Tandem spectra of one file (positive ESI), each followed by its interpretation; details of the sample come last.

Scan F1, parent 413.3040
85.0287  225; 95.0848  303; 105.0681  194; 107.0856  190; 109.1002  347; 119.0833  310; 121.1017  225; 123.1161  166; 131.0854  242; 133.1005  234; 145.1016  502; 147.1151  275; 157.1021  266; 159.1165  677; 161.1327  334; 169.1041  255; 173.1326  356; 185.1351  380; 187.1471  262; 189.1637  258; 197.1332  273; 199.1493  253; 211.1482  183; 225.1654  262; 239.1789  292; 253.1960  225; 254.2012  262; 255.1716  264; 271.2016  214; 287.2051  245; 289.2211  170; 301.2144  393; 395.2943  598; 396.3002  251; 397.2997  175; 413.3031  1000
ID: Composition C27H41O3+; not identified further. Eluted at 2.6 min.
Fragment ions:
- 85.0287 C4H5O2+
- 95.0848 C7H11+
- 107.0856 C8H11+
- 109.1002 C8H13+
- 121.1017 C9H13+
- 123.1161 C9H15+
- 131.0854 C10H11+
- 133.1005 C10H13+
- 145.1016 C11H13+
- 159.1165 C12H15+
- 161.1327 C12H17+
- 173.1326 C13H17+
- 187.1471 C14H19+
- 189.1637 C14H21+
- 211.1482 C16H19+
- 239.1789 C18H23+
- 254.2012 C19H26+•
- 301.2144 C20H29O2+
- 395.2943 C27H39O2+ (loss of H2O)
- 413.3031 precursor

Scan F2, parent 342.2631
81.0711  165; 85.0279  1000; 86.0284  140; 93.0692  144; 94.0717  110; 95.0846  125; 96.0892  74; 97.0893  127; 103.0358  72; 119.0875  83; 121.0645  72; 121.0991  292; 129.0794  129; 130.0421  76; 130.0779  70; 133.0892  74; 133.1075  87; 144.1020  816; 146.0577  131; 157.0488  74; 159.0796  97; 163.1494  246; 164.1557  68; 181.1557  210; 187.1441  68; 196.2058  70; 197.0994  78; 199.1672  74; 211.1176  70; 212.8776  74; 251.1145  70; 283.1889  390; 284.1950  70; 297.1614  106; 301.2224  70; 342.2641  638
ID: Fragments are those of a acylcarnitine. Mass fits CAR 12:1, C19H35NO4, as [M+H]+. Eluted at 2.7 min.
Fragment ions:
- 85.0279 C4H5O2+
- 93.0692 C7H9+
- 95.0846 C7H11+
- 121.0645 C8H9O+
- 144.1020 C7H14NO2+
- 157.0488 C7H9O4+
- 159.0796 C11H11O+
- 196.2058 C13H26N+
- 283.1889 C16H27O4+ (loss of C3H9N)
- 342.2641 precursor

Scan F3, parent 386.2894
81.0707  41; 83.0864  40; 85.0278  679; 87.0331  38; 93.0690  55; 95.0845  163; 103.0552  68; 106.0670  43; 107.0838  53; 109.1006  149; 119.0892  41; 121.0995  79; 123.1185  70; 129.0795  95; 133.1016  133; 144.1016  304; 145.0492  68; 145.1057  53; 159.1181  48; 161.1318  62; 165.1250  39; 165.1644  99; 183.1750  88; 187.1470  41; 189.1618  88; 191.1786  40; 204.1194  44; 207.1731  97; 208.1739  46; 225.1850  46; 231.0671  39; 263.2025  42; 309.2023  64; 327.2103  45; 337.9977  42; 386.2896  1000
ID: CAR 14:1;O, C21H39NO5, [M+H]+; acylcarnitine by its class-specific fragments. Only the carbons, unsaturation and extra oxygens of the chain are known. Eluted at 2.7 min.
Fragment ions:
- 85.0278 C4H5O2+
- 93.0690 C7H9+
- 95.0845 C7H11+
- 109.1006 C8H13+
- 133.1016 C10H13+
- 144.1016 C7H14NO2+
- 145.0492 C6H9O4+
- 161.1318 C12H17+
- 187.1470 C14H19+
- 191.1786 C14H23+
- 207.1731 C14H23O+
- 225.1850 C14H25O2+
- 386.2896 precursor

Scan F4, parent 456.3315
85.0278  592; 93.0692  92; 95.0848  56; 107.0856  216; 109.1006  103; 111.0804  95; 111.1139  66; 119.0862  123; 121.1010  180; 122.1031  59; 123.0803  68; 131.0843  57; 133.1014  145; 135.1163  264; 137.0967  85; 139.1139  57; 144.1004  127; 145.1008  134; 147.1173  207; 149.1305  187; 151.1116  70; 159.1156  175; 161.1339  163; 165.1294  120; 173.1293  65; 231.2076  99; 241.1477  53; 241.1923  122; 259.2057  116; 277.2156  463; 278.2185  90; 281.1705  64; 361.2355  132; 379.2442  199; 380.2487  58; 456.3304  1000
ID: Lipid: CAR 18:2;O2 (C25H45NO6, [M+H]+). Eluted at 2.8 min.
Fragment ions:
- 85.0278 C4H5O2+
- 93.0692 C7H9+
- 95.0848 C7H11+
- 107.0856 C8H11+
- 109.1006 C8H13+
- 111.0804 C7H11O+
- 119.0862 C9H11+
- 121.1010 C9H13+
- 123.0803 C8H11O+
- 131.0843 C10H11+
- 133.1014 C10H13+
- 135.1163 C10H15+
- 137.0967 C9H13O+
- 145.1008 C11H13+
- 147.1173 C11H15+
- 151.1116 C10H15O+
- 159.1156 C12H15+
- 277.2156 C18H29O2+
- 361.2355 C22H33O4+ (loss of C3H13NO2)
- 456.3304 precursor

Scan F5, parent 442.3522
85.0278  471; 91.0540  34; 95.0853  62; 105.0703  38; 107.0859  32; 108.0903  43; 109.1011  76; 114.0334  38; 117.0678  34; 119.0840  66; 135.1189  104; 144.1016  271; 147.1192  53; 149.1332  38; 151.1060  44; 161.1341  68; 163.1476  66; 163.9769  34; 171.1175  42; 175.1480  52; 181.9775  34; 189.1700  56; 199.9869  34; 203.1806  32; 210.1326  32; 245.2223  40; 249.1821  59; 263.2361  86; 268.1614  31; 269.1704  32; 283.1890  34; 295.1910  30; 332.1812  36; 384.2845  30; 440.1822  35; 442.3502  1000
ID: acylcarnitine; CAR 18:1;O; C25H47NO5; [M+H]+. The places of the oxygens and of any double bond are not determined. Eluted at 2.8 min.
Fragment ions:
- 85.0278 C4H5O2+
- 91.0540 C7H7+
- 95.0853 C7H11+
- 105.0703 C8H9+
- 107.0859 C8H11+
- 109.1011 C8H13+
- 144.1016 C7H14NO2+
- 163.1476 C12H19+
- 175.1480 C13H19+
- 210.1326 C8H20NO5+
- 263.2361 C18H31O+
- 283.1890 C16H27O4+
- 442.3502 precursor

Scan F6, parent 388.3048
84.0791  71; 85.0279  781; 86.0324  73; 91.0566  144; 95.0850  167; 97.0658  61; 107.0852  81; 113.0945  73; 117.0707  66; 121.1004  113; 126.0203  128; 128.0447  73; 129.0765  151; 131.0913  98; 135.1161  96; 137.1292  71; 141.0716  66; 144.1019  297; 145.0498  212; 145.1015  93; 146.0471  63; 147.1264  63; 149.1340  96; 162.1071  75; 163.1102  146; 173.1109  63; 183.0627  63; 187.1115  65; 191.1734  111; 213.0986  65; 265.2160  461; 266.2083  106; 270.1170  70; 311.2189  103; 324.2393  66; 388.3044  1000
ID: Fragments are those of a acylcarnitine. Mass fits CAR 14:0;O, C21H41NO5, as [M+H]+. Only the carbons, unsaturation and extra oxygens of the chain are known. Eluted at 2.8 min.
Fragment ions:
- 85.0279 C4H5O2+
- 95.0850 C7H11+
- 107.0852 C8H11+
- 121.1004 C9H13+
- 135.1161 C10H15+
- 144.1019 C7H14NO2+
- 145.0498 C6H9O4+
- 145.1015 C11H13+
- 187.1115 C13H15O+
- 388.3044 precursor

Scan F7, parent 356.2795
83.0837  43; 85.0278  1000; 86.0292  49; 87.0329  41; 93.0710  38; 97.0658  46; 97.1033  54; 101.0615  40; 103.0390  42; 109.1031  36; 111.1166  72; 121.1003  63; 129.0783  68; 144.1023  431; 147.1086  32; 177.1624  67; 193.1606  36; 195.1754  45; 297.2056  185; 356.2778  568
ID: acylcarnitine; CAR 13:1; C20H37NO4; [M+H]+. Eluted at 2.8 min.
Fragment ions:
- 85.0278 C4H5O2+
- 103.0390 C4H7O3+
- 111.1166 C8H15+
- 121.1003 C9H13+
- 144.1023 C7H14NO2+
- 177.1624 C13H21+
- 297.2056 C17H29O4+ (loss of C3H9N)
- 356.2778 precursor

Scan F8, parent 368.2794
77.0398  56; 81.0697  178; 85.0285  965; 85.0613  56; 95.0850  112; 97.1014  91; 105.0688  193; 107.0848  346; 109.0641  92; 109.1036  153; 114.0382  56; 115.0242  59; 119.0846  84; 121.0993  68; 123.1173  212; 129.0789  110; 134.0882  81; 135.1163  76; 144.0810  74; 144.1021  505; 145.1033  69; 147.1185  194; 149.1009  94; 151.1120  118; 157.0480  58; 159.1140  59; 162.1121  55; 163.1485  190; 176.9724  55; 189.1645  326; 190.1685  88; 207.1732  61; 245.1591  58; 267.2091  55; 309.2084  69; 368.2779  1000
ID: Composition C21H38NO4+; not identified further. Eluted at 2.9 min.
Fragment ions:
- 81.0697 C6H9+
- 85.0285 C4H5O2+
- 95.0850 C7H11+
- 97.1014 C7H13+
- 105.0688 C8H9+
- 107.0848 C8H11+
- 109.0641 C7H9O+
- 119.0846 C9H11+
- 123.1173 C9H15+
- 135.1163 C10H15+
- 144.0810 C10H10N+
- 144.1021 C7H14NO2+
- 151.1120 C10H15O+
- 162.1121 C7H16NO3+
- 163.1485 C12H19+
- 207.1732 C14H23O+
- 267.2091 C20H27+
- 368.2779 precursor

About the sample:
Sample origin: Mus musculus
Mass spectrometer: impact
Genotype: ApoE knockout
Material: feces
Study: ApoE-Knockout Mice Hypoxia Antibiotics
Keywords: Fecal, Mouse, Hypoxia
